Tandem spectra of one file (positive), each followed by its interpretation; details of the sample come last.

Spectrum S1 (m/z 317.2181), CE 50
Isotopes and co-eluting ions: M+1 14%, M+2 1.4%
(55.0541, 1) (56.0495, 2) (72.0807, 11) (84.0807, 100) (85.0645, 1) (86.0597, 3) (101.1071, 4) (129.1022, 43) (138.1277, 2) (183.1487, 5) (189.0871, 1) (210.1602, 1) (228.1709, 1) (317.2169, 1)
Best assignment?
Likely formula C14H28N4O4 ([M+H]+, ion C14H29N4O4+). Estimated probability 0.98. Elutes at 11.8 min.
Assigned peaks: 72.0807 C4H10N+ | 84.0807 C5H10N+ | 129.1022 C6H13N2O+ | 183.1487 C10H19N2O+ | 317.2169 C14H29N4O4+ precursor

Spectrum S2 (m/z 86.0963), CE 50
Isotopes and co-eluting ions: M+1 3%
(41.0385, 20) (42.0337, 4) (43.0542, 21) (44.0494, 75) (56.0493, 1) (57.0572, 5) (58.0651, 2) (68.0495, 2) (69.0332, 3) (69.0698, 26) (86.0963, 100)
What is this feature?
The ion is C5H12N+. Estimated probability 1.00. Elutes at 11.8 min.
Assigned peaks: 41.0385 C3H5+ loss of C2H7N | 42.0337 C2H4N+ loss of C3H8 | 43.0542 C3H7+ loss of C2H5N | 44.0494 C2H6N+ loss of C3H6 | 69.0698 C5H9+ loss of NH3 | 86.0963 C5H12N+ precursor

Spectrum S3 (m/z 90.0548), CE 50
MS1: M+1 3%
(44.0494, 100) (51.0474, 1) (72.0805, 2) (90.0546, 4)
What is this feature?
The ion is C3H8NO2+. Estimated probability 1.00. Elutes at 11.8 min.
Assigned peaks: 44.0494 C2H6N+ loss of CH2O2 | 90.0546 C3H8NO2+ precursor

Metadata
Organism: Escherichia coli
Mass spectrometer: Thermo Orbitrap Exploris 240
Dose: 4x MIC
Strain: clinical isolate
Time: 4 h
Material: culture supernatant
Data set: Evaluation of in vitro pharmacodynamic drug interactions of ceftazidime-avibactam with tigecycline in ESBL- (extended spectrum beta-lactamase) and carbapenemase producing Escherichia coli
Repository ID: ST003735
